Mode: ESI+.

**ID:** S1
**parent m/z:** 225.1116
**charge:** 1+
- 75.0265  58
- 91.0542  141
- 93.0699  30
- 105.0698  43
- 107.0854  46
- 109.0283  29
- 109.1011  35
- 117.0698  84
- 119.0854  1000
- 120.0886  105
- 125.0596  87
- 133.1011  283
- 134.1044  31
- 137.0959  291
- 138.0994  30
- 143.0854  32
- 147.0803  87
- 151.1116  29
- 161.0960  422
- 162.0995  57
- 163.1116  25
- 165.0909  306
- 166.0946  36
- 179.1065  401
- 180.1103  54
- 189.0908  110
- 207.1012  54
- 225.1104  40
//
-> Composition C12H17O4+; not identified further. RT = 135 s.
Peak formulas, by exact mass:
225.1104: C12H17O4+ precursor
207.1012: C12H15O3+ (H2O lost)
189.0908: C12H13O2+ (2 H2O lost)
179.1065: C11H15O2+ (CH2O2 lost)
165.0909: C10H13O2+ (C2H4O2 lost)
161.0960: C11H13O+ (CH2O2 + H2O lost)
147.0803: C10H11O+ (C2H6O3 lost)
137.0959: C9H13O+ (C3H4O3 lost)
133.1011: C10H13+ (C2H4O4 lost)
125.0596: C7H9O2+
119.0854: C9H11+
117.0698: C9H9+
107.0854: C8H11+
105.0698: C8H9+
91.0542: C7H7+

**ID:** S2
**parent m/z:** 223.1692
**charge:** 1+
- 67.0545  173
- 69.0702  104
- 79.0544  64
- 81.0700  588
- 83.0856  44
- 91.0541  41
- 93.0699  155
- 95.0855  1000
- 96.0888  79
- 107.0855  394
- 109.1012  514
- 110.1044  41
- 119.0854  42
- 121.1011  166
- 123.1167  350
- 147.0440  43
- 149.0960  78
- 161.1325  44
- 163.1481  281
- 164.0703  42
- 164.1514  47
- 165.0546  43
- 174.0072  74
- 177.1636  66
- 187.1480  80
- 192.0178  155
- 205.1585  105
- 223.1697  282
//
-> Composition C14H23O2+; not identified further. RT = 129 s.
Peak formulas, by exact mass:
223.1697: C14H23O2+ precursor
205.1585: C14H21O+ (H2O lost)
187.1480: C14H19+ (2 H2O lost)
177.1636: C13H21+ (CH2O2 lost)
163.1481: C12H19+ (C2H4O2 lost)
161.1325: C12H17+ (C2H6O2 lost)
149.0960: C10H13O+ (C4H10O lost)
123.1167: C9H15+
121.1011: C9H13+
119.0854: C9H11+
109.1012: C8H13+
107.0855: C8H11+
95.0855: C7H11+
93.0699: C7H9+
91.0541: C7H7+
83.0856: C6H11+
81.0700: C6H9+
79.0544: C6H7+
69.0702: C5H9+
67.0545: C5H7+

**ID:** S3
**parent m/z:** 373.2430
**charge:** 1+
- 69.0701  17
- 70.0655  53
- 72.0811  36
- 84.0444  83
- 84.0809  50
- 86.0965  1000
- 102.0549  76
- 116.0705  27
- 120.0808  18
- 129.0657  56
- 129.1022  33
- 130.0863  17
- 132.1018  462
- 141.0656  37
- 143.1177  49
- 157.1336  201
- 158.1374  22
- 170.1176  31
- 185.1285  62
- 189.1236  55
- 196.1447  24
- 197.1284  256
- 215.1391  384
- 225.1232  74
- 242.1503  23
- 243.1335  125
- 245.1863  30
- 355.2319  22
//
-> Likely formula C17H32N4O5 ([M+H]+, ion C17H33N4O5+). RT = 135 s.
Peak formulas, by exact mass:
243.1335: C11H19N2O4+
225.1232: C11H17N2O3+
215.1391: C10H19N2O3+
197.1284: C10H17N2O2+
189.1236: C8H17N2O3+
185.1285: C9H17N2O2+
157.1336: C8H17N2O+
143.1177: C7H15N2O+
132.1018: C6H14NO2+
129.0657: C5H9N2O2+
102.0549: C4H8NO2+
86.0965: C5H12N+
84.0809: C5H10N+
84.0444: C4H6NO+
70.0655: C4H8N+

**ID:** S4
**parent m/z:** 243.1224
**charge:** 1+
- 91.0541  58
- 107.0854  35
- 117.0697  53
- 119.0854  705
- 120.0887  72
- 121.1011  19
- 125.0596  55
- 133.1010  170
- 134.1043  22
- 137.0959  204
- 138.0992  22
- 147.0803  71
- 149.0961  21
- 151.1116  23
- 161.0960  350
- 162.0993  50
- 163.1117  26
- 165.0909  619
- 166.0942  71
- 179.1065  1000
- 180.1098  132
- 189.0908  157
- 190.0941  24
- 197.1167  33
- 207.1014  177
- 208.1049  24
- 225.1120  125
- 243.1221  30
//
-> Composition C12H19O5+; not identified further. RT = 137 s.
Peak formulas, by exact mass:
243.1221: C12H19O5+ precursor
225.1120: C12H17O4+ (H2O lost)
207.1014: C12H15O3+ (2 H2O lost)
189.0908: C12H13O2+ (3 H2O lost)
179.1065: C11H15O2+ (CH2O2 + H2O lost)
165.0909: C10H13O2+ (C2H6O3 lost)
161.0960: C11H13O+ (CH6O4 lost)
147.0803: C10H11O+ (C2H8O4 lost)
137.0959: C9H13O+
133.1010: C10H13+
125.0596: C7H9O2+
119.0854: C9H11+
117.0697: C9H9+
91.0541: C7H7+

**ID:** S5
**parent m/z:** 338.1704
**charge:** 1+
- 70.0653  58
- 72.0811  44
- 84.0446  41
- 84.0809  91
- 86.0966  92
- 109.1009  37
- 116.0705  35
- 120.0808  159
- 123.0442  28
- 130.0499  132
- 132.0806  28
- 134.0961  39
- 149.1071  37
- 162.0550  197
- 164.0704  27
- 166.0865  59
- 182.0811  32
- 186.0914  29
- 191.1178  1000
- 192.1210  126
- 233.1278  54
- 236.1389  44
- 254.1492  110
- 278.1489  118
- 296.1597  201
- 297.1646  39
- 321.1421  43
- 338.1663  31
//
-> Formula only (level 4): C16H23N3O5, [M+H]+. RT = 134 s.
Peak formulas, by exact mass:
296.1597: C14H22N3O4+ (C2H2O lost)
278.1489: C14H20N3O3+ (C2H4O2 lost)
254.1492: C12H20N3O3+ (C4H4O2 lost)
236.1389: C12H18N3O2+
233.1278: C13H17N2O2+
191.1178: C11H15N2O+
166.0865: C9H12NO2+
162.0550: C9H8NO2+
130.0499: C5H8NO3+
120.0808: C8H10N+
86.0966: C5H12N+
84.0809: C5H10N+
84.0446: C4H6NO+
72.0811: C4H10N+
70.0653: C4H8N+

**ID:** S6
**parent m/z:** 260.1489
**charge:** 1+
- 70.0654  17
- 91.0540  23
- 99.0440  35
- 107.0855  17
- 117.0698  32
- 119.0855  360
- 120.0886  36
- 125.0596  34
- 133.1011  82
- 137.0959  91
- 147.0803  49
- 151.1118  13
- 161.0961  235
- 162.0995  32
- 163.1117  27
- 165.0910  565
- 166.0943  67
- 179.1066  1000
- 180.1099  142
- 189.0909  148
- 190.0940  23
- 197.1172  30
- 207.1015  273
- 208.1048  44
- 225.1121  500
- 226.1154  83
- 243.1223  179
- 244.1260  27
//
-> Likely formula C12H18O5 ([M+NH4]+, ion C12H22NO5+). RT = 137 s.
Peak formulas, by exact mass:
243.1223: C12H19O5+ (NH3 lost)
225.1121: C12H17O4+ (H2O + NH3 lost)
207.1015: C12H15O3+ (2 H2O + NH3 lost)
189.0909: C12H13O2+ (H9NO3 lost)
179.1066: C11H15O2+ (CH7NO3 lost)
165.0910: C10H13O2+ (C2H9NO3 lost)
161.0961: C11H13O+ (CH9NO4 lost)
147.0803: C10H11O+
137.0959: C9H13O+
133.1011: C10H13+
119.0855: C9H11+

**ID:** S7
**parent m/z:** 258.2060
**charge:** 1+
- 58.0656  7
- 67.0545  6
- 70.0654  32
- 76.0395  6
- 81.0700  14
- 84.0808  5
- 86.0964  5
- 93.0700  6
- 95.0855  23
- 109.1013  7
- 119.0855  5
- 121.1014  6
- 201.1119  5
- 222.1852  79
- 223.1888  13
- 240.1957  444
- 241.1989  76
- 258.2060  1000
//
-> Likely formula C14H27NO3 ([M+H]+, ion C14H28NO3+). RT = 130 s.
Structure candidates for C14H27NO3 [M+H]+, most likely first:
CC1NC(CCCCCCCC(=O)O)CCC1O (0.21)
none of these (0.79)
Peak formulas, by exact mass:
258.2060: C14H28NO3+ precursor
240.1957: C14H26NO2+ (H2O lost)
222.1852: C14H24NO+ (2 H2O lost)
95.0855: C7H11+
70.0654: C4H8N+

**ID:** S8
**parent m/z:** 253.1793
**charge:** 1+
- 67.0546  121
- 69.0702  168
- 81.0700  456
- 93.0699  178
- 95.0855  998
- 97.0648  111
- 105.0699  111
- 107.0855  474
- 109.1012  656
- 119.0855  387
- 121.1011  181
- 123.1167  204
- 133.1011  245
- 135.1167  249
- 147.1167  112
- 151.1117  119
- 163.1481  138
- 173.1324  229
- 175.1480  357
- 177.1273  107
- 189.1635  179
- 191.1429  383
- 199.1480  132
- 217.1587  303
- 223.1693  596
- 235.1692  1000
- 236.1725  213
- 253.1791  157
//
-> Likely formula C15H24O3 ([M+H]+, ion C15H25O3+). RT = 129 s.
Peak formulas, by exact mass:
253.1791: C15H25O3+ precursor
235.1692: C15H23O2+ (H2O lost)
223.1693: C14H23O2+ (CH2O lost)
217.1587: C15H21O+ (2 H2O lost)
199.1480: C15H19+ (3 H2O lost)
191.1429: C13H19O+ (C2H6O2 lost)
189.1635: C14H21+ (CH2O2 + H2O lost)
177.1273: C12H17O+ (C3H8O2 lost)
175.1480: C13H19+ (C2H6O3 lost)
173.1324: C13H17+ (C2H8O3 lost)
163.1481: C12H19+ (C3H6O3 lost)
151.1117: C10H15O+
147.1167: C11H15+
135.1167: C10H15+
133.1011: C10H13+
123.1167: C9H15+
121.1011: C9H13+
119.0855: C9H11+
109.1012: C8H13+
107.0855: C8H11+
105.0699: C8H9+
97.0648: C6H9O+
95.0855: C7H11+
93.0699: C7H9+
81.0700: C6H9+
69.0702: C5H9+
67.0546: C5H7+

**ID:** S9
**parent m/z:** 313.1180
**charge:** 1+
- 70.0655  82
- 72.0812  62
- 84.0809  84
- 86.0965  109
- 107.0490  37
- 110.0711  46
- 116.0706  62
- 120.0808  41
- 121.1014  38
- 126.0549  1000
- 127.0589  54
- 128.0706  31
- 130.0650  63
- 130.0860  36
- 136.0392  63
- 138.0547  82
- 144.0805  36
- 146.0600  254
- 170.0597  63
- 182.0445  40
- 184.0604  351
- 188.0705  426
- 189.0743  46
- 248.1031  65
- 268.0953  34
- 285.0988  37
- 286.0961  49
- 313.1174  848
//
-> Likely formula C17H16N2O4 ([M+H]+, ion C17H17N2O4+). RT = 136 s.
Structure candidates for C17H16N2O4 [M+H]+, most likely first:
Calipyridone C, Cc1cc(O)cc(=O)n1C(Cc1c[nH]c2ccccc12)C(=O)O (0.50)
2-(2,6-dihydroxyanilino)-3-(1H-indol-3-yl)propanoic acid, O=C(O)C(Cc1c[nH]c2ccccc12)Nc1c(O)cccc1O (0.03)
none of these (0.47)
Peak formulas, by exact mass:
313.1174: C17H17N2O4+ precursor
188.0705: C11H10NO2+
184.0604: C8H10NO4+
182.0445: C8H8NO4+
170.0597: C11H8NO+
146.0600: C9H8NO+
138.0547: C7H8NO2+
136.0392: C7H6NO2+
130.0650: C9H8N+
126.0549: C6H8NO2+
120.0808: C8H10N+
116.0706: C5H10NO2+
84.0809: C5H10N+
72.0812: C4H10N+
70.0655: C4H8N+

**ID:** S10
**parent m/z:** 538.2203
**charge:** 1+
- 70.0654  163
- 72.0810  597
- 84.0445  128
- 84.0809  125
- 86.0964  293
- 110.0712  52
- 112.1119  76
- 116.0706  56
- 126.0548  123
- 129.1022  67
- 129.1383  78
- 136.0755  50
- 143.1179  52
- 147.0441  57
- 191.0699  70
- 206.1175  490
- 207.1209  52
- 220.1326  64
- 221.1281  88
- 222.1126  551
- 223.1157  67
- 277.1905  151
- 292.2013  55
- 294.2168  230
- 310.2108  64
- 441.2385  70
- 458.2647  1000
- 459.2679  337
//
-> Likely formula C25H35N3O8S ([M+H]+, ion C25H36N3O8S+). RT = 127 s.
Peak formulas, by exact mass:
458.2647: C25H36N3O5+ (SO3 lost)
441.2385: C25H33N2O5+ (H3NO3S lost)
310.2108: C16H28N3O3+
294.2168: C16H28N3O2+
292.2013: C16H26N3O2+
277.1905: C16H25N2O2+
222.1126: C12H16NO3+
221.1281: C12H17N2O2+
220.1326: C13H18NO2+
206.1175: C12H16NO2+
191.0699: C11H11O3+
147.0441: C9H7O2+
143.1179: C7H15N2O+
136.0755: C8H10NO+
129.1383: C7H17N2+
129.1022: C6H13N2O+
126.0548: C6H8NO2+
116.0706: C5H10NO2+
112.1119: C7H14N+
110.0712: C5H8N3+
86.0964: C5H12N+
84.0809: C5H10N+
84.0445: C4H6NO+
72.0810: C4H10N+
70.0654: C4H8N+

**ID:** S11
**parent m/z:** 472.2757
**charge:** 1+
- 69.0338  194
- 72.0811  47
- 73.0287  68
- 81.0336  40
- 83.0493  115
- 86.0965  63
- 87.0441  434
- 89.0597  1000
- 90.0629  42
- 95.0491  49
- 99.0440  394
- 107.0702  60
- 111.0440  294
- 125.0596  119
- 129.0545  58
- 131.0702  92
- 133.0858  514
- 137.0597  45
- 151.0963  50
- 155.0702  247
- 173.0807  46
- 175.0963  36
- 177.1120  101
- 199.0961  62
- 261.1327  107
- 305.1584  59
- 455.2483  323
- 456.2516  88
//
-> Likely formula C20H38O11 ([M+NH4]+, ion C20H42NO11+). RT = 125 s.
Structure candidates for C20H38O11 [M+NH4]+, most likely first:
OCCOCCOCCOCCOC1COC2C(OCCOCCOCCO)COC12 (in silico) (0.12)
OCCOCCOCCOCCOC=COC=COCCOCCOCCOCCO (in silico) (0.03)
none of these (0.85)
Peak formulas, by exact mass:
455.2483: C20H39O11+ (NH3 lost)
199.0961: C10H15O4+
177.1120: C8H17O4+
173.0807: C8H13O4+
155.0702: C8H11O3+
151.0963: C6H15O4+
137.0597: C8H9O2+
133.0858: C6H13O3+
131.0702: C6H11O3+
129.0545: C6H9O3+
125.0596: C7H9O2+
111.0440: C6H7O2+
107.0702: C4H11O3+
99.0440: C5H7O2+
95.0491: C6H7O+
89.0597: C4H9O2+
87.0441: C4H7O2+
83.0493: C5H7O+
73.0287: C3H5O2+
69.0338: C4H5O+

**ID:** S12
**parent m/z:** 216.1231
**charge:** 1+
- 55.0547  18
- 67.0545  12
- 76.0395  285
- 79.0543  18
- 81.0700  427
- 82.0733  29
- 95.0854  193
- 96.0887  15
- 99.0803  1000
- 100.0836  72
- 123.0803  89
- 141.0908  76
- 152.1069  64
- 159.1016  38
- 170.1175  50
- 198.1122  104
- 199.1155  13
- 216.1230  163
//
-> Composition C10H18NO4+; not identified further. RT = 123 s.
Structure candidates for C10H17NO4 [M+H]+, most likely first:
CC1CCCC(CC(=O)NCC(=O)O)O1 (in silico) (0.09)
2-[(2,4,5-trimethyloxolane-3-carbonyl)amino]acetic acid, CC1OC(C)C(C(=O)NCC(=O)O)C1C (0.03)
none of these (0.88)
Peak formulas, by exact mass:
216.1230: C10H18NO4+ precursor
198.1122: C10H16NO3+ (H2O lost)
170.1175: C9H16NO2+ (CH2O2 lost)
152.1069: C9H14NO+ (CH2O2 + H2O lost)
141.0908: C8H13O2+ (C2H5NO2 lost)
123.0803: C8H11O+ (C2H7NO3 lost)
99.0803: C6H11O+
95.0854: C7H11+
81.0700: C6H9+
76.0395: C2H6NO2+

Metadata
Organism or sample type: Mus musculus
Mass spectrometer: Q Exactive
Study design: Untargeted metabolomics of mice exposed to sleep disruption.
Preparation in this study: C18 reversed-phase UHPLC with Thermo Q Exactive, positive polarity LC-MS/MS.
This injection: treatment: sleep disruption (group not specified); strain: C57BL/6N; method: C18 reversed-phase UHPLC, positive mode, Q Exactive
Title: ONR MouseStudy
Repository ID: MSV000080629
